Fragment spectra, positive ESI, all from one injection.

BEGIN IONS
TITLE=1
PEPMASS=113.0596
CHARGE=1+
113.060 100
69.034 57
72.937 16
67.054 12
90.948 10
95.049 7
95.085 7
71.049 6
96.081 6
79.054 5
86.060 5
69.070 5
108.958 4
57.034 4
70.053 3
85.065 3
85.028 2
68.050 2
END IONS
Composition C6H9O2+; not identified further. Estimated probability 1.00. RT = 0.0 min.
Ranked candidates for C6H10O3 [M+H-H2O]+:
- (Hydroxyethyl)methacrylate, C=C(C)C(=O)OCCO: 14%
- none of these: 86%
Peak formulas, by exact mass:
- 57.034: C3H5O+
- 67.054: C5H7+
- 69.034: C4H5O+
- 69.070: C5H9+
- 71.049: C4H7O+
- 85.028: C4H5O2+
- 85.065: C5H9O+
- 95.049: C6H7O+
- 113.060: C6H9O2+ precursor

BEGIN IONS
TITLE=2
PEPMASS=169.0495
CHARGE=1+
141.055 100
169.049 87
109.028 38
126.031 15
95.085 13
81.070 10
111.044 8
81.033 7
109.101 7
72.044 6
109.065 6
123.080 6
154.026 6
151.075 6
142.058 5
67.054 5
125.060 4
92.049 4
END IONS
C8H9O4+; most likely C8H8O4 as [M+H]+. No structure assigned. Estimated probability 0.78. RT = 0.1 min.
Ranked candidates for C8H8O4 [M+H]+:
- 2,6-Dimethoxyquinone, COC1=CC(=O)C=C(OC)C1=O: 22%
- 4,5-dimethoxycyclohexa-3,5-diene-1,2-dione, COC1=CC(=O)C(=O)C=C1OC: 20%
- 2,5-Dimethoxy-1,4-benzoquinone, COC1=CC(=O)C(OC)=CC1=O: 11%
- 2,3-Dimethoxy-1,4-benzoquinone, COC1=C(OC)C(=O)C=CC1=O: 6%
- 3,5-dimethoxycyclohexa-3,5-diene-1,2-dione, COC1=CC(=O)C(=O)C(OC)=C1: 4%
- none of these: 37%
Peak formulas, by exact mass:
- 67.054: C5H7+
- 81.033: C5H5O+
- 81.070: C6H9+
- 109.028: C6H5O2+
- 111.044: C6H7O2+
- 125.060: C7H9O2+
- 126.031: C6H6O3+•
- 141.055: C7H9O3+
- 169.049: C8H9O4+ precursor

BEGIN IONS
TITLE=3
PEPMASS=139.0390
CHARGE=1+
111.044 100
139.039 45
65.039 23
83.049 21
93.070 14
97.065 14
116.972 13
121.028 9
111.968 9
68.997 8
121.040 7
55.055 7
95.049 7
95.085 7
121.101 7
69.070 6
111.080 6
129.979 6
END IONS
C7H7O3+; most likely C7H6O3 as [M+H]+. No structure assigned. Estimated probability 0.94. RT = 0.1 min.
Ranked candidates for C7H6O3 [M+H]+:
- COC1=CC(=O)C=CC1=O: 13%
- 4-methoxycyclohexa-3,5-diene-1,2-dione, COC1=CC(=O)C(=O)C=C1: 9%
- 3-methoxy-[1,2]benzoquinone, COC1=CC=CC(=O)C1=O: 7%
- 2-hydroxy-5-methylcyclohexa-2,5-diene-1,4-dione, CC1=CC(=O)C(O)=CC1=O: 5%
- 4-(hydroxymethyl)cyclohexa-3,5-diene-1,2-dione, O=C1C=CC(CO)=CC1=O: 4%
- none of these: 62%
Peak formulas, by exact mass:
- 55.055: C4H7+
- 65.039: C5H5+
- 68.997: C3HO2+
- 83.049: C5H7O+
- 95.049: C6H7O+
- 111.044: C6H7O2+
- 121.028: C7H5O2+
- 139.039: C7H7O3+ precursor

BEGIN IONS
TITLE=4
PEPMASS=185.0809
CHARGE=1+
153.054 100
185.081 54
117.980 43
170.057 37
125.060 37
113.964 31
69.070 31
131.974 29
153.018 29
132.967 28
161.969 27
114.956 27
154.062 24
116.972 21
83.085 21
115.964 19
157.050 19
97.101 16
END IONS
C9H13O4+; most likely C9H12O4 as [M+H]+. No structure assigned. Class: Phenols. Estimated probability 0.98. RT = 0.1 min.
Peak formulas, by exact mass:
- 69.070: C5H9+
- 83.085: C6H11+
- 97.101: C7H13+
- 125.060: C7H9O2+
- 153.054: C8H9O3+
- 154.062: C8H10O3+•
- 157.050: C7H9O4+
- 170.057: C8H10O4+•
- 185.081: C9H13O4+ precursor

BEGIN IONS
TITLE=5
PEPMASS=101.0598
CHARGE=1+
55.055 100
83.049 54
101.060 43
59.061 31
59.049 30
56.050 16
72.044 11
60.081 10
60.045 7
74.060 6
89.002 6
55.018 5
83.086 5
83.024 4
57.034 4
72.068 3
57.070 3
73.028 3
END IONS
C5H9O2+; most likely C5H8O2 as [M+H]+. No structure assigned. Estimated probability 0.93. RT = 0.1 min.
Ranked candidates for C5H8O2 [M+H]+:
- 5-valerolactone, O=C1CCCCO1: 12%
- pent-2-enoic acid, CCC=CC(=O)O: 11%
- 4-ethyloxetan-2-one, CCC1CC(=O)O1: 3%
- Cyclobutanecarboxylic acid, O=C(O)C1CCC1: 3%
- none of these: 71%
Peak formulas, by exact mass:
- 55.018: C3H3O+
- 55.055: C4H7+
- 59.049: C3H7O+
- 83.049: C5H7O+
- 101.060: C5H9O2+ precursor

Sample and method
Source given for the study: built environment
Acquired on: Q Exactive
Method: C18 positive ESI Q Exactive Plus
Surface location: door_handle_lab
Extract: 50% ethanol
Material: metal surface swab
Setting: research building
Dataset: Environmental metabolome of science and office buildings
Keywords: built environment
